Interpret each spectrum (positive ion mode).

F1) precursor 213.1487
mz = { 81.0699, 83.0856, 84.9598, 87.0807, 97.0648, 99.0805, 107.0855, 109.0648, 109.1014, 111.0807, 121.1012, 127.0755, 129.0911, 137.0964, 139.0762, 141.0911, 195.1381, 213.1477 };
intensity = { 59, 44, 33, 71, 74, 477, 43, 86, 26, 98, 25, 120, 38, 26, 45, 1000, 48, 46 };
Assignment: Ion formula C12H21O3+; adduct and structure open. Eluted at 8.6 min.
Assigned peaks: 81.0699 C6H9+ | 83.0856 C6H11+ | 87.0807 C5H11O+ | 97.0648 C6H9O+ | 99.0805 C6H11O+ | 107.0855 C8H11+ | 109.0648 C7H9O+ | 111.0807 C7H11O+ | 127.0755 C7H11O2+ (C5H10O lost) | 139.0762 C8H11O2+ (C4H10O lost) | 141.0911 C8H13O2+ (C4H8O lost) | 195.1381 C12H19O2+ (H2O lost) | 213.1477 C12H21O3+ precursor

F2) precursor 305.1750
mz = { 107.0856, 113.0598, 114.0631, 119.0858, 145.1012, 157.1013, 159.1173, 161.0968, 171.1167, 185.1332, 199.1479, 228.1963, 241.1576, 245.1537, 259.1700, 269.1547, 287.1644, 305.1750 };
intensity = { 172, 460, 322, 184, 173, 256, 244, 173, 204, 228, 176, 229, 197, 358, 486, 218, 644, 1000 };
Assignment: Ion formula C18H25O4+; adduct and structure open. Eluted at 8.7 min.
Assigned peaks: 107.0856 C8H11+ | 113.0598 C6H9O2+ | 119.0858 C9H11+ | 145.1012 C11H13+ | 157.1013 C12H13+ | 159.1173 C12H15+ | 161.0968 C11H13O+ | 171.1167 C13H15+ | 185.1332 C14H17+ | 199.1479 C15H19+ | 245.1537 C16H21O2+ (C2H4O2 lost) | 259.1700 C17H23O2+ (CH2O2 lost) | 269.1547 C18H21O2+ (2 H2O lost) | 287.1644 C18H23O3+ (H2O lost) | 305.1750 C18H25O4+ precursor

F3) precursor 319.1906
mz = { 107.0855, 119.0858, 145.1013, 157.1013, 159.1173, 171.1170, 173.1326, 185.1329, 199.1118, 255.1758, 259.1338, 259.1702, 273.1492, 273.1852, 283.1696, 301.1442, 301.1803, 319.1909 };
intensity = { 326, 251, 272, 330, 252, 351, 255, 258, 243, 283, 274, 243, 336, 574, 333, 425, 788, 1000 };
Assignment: Ion formula C19H27O4+; adduct and structure open. Eluted at 8.7 min.
Assigned peaks: 107.0855 C8H11+ | 119.0858 C9H11+ | 145.1013 C11H13+ | 157.1013 C12H13+ | 159.1173 C12H15+ | 171.1170 C13H15+ | 173.1326 C13H17+ | 185.1329 C14H17+ | 199.1118 C14H15O+ | 259.1338 C16H19O3+ (C3H8O lost) | 259.1702 C17H23O2+ (C2H4O2 lost) | 273.1492 C17H21O3+ (C2H6O lost) | 273.1852 C18H25O2+ (CH2O2 lost) | 283.1696 C19H23O2+ (2 H2O lost) | 301.1803 C19H25O3+ (H2O lost) | 319.1909 C19H27O4+ precursor

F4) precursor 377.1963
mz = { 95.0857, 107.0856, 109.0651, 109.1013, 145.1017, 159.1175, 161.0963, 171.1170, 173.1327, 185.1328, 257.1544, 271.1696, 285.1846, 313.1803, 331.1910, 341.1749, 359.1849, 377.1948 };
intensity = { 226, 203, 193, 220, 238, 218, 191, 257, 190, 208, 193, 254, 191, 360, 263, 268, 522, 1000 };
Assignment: Ion formula C21H29O6+; adduct and structure open. Eluted at 8.7 min.
Assigned peaks: 95.0857 C7H11+ | 107.0856 C8H11+ | 109.0651 C7H9O+ | 109.1013 C8H13+ | 145.1017 C11H13+ | 159.1175 C12H15+ | 161.0963 C11H13O+ | 171.1170 C13H15+ | 173.1327 C13H17+ | 185.1328 C14H17+ | 257.1544 C17H21O2+ | 271.1696 C18H23O2+ | 285.1846 C19H25O2+ (C2H4O4 lost) | 313.1803 C20H25O3+ (CH2O2 + H2O lost) | 331.1910 C20H27O4+ (CH2O2 lost) | 341.1749 C21H25O4+ (2 H2O lost) | 359.1849 C21H27O5+ (H2O lost) | 377.1948 C21H29O6+ precursor

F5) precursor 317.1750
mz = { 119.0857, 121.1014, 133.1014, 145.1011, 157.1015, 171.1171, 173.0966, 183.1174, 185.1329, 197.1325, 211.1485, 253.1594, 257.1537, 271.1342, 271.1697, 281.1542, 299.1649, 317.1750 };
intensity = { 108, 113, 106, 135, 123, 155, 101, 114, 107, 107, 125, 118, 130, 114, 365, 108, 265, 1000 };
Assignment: Ion formula C19H25O4+; adduct and structure open. Eluted at 8.7 min.
Assigned peaks: 119.0857 C9H11+ | 121.1014 C9H13+ | 133.1014 C10H13+ | 145.1011 C11H13+ | 157.1015 C12H13+ | 171.1171 C13H15+ | 173.0966 C12H13O+ | 183.1174 C14H15+ | 185.1329 C14H17+ | 197.1325 C15H17+ | 211.1485 C16H19+ | 253.1594 C18H21O+ (CH2O2 + H2O lost) | 257.1537 C17H21O2+ (C2H4O2 lost) | 271.1697 C18H23O2+ (CH2O2 lost) | 281.1542 C19H21O2+ (2 H2O lost) | 299.1649 C19H23O3+ (H2O lost) | 317.1750 C19H25O4+ precursor

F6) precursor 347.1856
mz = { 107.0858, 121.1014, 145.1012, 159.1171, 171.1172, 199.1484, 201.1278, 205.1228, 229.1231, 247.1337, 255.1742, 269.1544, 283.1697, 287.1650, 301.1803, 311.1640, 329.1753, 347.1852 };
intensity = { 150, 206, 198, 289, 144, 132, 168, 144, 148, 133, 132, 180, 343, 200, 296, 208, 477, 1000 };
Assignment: Ion formula C20H27O5+; adduct and structure open. Eluted at 8.7 min.
Assigned peaks: 107.0858 C8H11+ | 121.1014 C9H13+ | 145.1012 C11H13+ | 159.1171 C12H15+ | 171.1172 C13H15+ | 199.1484 C15H19+ | 201.1278 C14H17O+ | 205.1228 C13H17O2+ | 229.1231 C15H17O2+ | 247.1337 C15H19O3+ | 255.1742 C18H23O+ (C2H4O4 lost) | 269.1544 C18H21O2+ (C2H6O3 lost) | 283.1697 C19H23O2+ (CH2O2 + H2O lost) | 287.1650 C18H23O3+ (C2H4O2 lost) | 301.1803 C19H25O3+ (CH2O2 lost) | 311.1640 C20H23O3+ (2 H2O lost) | 329.1753 C20H25O4+ (H2O lost) | 347.1852 C20H27O5+ precursor

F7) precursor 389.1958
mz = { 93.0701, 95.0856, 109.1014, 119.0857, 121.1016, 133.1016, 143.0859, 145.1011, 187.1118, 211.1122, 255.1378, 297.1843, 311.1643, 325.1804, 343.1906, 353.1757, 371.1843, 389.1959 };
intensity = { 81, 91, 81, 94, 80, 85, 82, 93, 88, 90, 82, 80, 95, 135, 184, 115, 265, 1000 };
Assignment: Ion formula C22H29O6+; adduct and structure open. Eluted at 8.7 min.
Assigned peaks: 93.0701 C7H9+ | 95.0856 C7H11+ | 109.1014 C8H13+ | 119.0857 C9H11+ | 121.1016 C9H13+ | 133.1016 C10H13+ | 143.0859 C11H11+ | 145.1011 C11H13+ | 187.1118 C13H15O+ | 211.1122 C15H15O+ | 255.1378 C17H19O2+ | 297.1843 C20H25O2+ (C2H4O4 lost) | 311.1643 C20H23O3+ (C2H6O3 lost) | 325.1804 C21H25O3+ (CH2O2 + H2O lost) | 343.1906 C21H27O4+ (CH2O2 lost) | 353.1757 C22H25O4+ (2 H2O lost) | 371.1843 C22H27O5+ (H2O lost) | 389.1959 C22H29O6+ precursor

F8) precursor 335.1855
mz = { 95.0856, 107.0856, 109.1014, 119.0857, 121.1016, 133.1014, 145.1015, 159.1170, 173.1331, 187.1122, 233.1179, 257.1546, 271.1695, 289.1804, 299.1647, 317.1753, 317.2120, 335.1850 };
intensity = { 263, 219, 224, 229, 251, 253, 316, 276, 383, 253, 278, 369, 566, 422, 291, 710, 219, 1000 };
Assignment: Ion formula C19H27O5+; adduct and structure open. Eluted at 8.7 min.
Assigned peaks: 95.0856 C7H11+ | 107.0856 C8H11+ | 109.1014 C8H13+ | 119.0857 C9H11+ | 121.1016 C9H13+ | 133.1014 C10H13+ | 145.1015 C11H13+ | 159.1170 C12H15+ | 173.1331 C13H17+ | 187.1122 C13H15O+ | 233.1179 C14H17O3+ | 257.1546 C17H21O2+ (C2H6O3 lost) | 271.1695 C18H23O2+ (CH2O2 + H2O lost) | 289.1804 C18H25O3+ (CH2O2 lost) | 299.1647 C19H23O3+ (2 H2O lost) | 317.1753 C19H25O4+ (H2O lost) | 335.1850 C19H27O5+ precursor

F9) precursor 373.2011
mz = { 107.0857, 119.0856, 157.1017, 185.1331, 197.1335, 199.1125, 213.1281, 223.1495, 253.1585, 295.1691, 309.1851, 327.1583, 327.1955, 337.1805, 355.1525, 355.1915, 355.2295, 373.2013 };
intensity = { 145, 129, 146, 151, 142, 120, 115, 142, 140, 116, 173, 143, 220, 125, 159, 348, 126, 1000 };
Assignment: Ion formula C22H29O5+; adduct and structure open. Eluted at 8.7 min.
Assigned peaks: 107.0857 C8H11+ | 119.0856 C9H11+ | 157.1017 C12H13+ | 185.1331 C14H17+ | 197.1335 C15H17+ | 199.1125 C14H15O+ | 213.1281 C15H17O+ | 253.1585 C18H21O+ | 295.1691 C20H23O2+ (C2H6O3 lost) | 309.1851 C21H25O2+ (CH2O2 + H2O lost) | 327.1583 C20H23O4+ (C2H6O lost) | 327.1955 C21H27O3+ (CH2O2 lost) | 337.1805 C22H25O3+ (2 H2O lost) | 355.1915 C22H27O4+ (H2O lost) | 373.2013 C22H29O5+ precursor

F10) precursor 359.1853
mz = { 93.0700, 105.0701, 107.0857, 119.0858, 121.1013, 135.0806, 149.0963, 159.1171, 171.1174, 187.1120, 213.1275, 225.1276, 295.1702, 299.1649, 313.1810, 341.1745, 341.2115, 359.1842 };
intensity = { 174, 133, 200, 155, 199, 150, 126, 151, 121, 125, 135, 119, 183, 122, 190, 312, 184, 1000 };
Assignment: Ion formula C21H27O5+; adduct and structure open. Eluted at 8.7 min.
Assigned peaks: 93.0700 C7H9+ | 105.0701 C8H9+ | 107.0857 C8H11+ | 119.0858 C9H11+ | 121.1013 C9H13+ | 135.0806 C9H11O+ | 149.0963 C10H13O+ | 159.1171 C12H15+ | 171.1174 C13H15+ | 187.1120 C13H15O+ | 213.1275 C15H17O+ | 225.1276 C16H17O+ | 295.1702 C20H23O2+ (CH2O2 + H2O lost) | 299.1649 C19H23O3+ (C2H4O2 lost) | 313.1810 C20H25O3+ (CH2O2 lost) | 341.1745 C21H25O4+ (H2O lost) | 359.1842 C21H27O5+ precursor

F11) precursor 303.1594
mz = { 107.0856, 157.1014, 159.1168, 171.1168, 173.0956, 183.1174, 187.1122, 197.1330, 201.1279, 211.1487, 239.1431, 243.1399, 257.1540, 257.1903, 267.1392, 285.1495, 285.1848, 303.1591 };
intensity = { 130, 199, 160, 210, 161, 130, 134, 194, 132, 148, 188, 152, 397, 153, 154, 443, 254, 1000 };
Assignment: Ion formula C18H23O4+; adduct and structure open. Eluted at 8.7 min.
Assigned peaks: 107.0856 C8H11+ | 157.1014 C12H13+ | 159.1168 C12H15+ | 171.1168 C13H15+ | 173.0956 C12H13O+ | 183.1174 C14H15+ | 187.1122 C13H15O+ | 197.1330 C15H17+ | 201.1279 C14H17O+ | 211.1487 C16H19+ (C2H4O4 lost) | 239.1431 C17H19O+ (CH2O2 + H2O lost) | 257.1540 C17H21O2+ (CH2O2 lost) | 267.1392 C18H19O2+ (2 H2O lost) | 285.1495 C18H21O3+ (H2O lost) | 303.1591 C18H23O4+ precursor

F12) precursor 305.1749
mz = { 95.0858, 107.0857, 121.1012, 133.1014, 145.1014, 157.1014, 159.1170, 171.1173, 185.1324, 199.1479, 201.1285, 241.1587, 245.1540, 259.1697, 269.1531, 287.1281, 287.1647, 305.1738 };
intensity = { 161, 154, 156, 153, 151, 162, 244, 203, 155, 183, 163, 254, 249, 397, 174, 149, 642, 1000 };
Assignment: Level 3: related to the [M+H]+ ion of Psilostachyin B, C=C1C(=O)OC2C1CCC(C)=C1CCC(=O)OC12C, with +C3H6 (+42.0470 Da). Ion C18H25O4+, neutral C18H24O4. The link is tentative. Eluted at 8.8 min.
Assigned peaks: 107.0857 C8H11+ | 121.1012 C9H13+ | 133.1014 C10H13+ | 145.1014 C11H13+ | 157.1014 C12H13+ | 159.1170 C12H15+ | 171.1173 C13H15+ | 185.1324 C14H17+ | 199.1479 C15H19+ | 201.1285 C14H17O+ | 241.1587 C17H21O+ (CH2O2 + H2O lost) | 245.1540 C16H21O2+ (C2H4O2 lost) | 259.1697 C17H23O2+ (CH2O2 lost) | 269.1531 C18H21O2+ (2 H2O lost) | 287.1647 C18H23O3+ (H2O lost) | 305.1738 C18H25O4+ precursor

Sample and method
Source given for the study: environmental samples
MS platform: Q Exactive
Run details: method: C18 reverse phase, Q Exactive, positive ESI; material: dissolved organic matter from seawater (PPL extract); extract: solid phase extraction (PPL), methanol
Title: Lab ETNP 2017 and 2018
Keywords: DOM, marine metabolomes
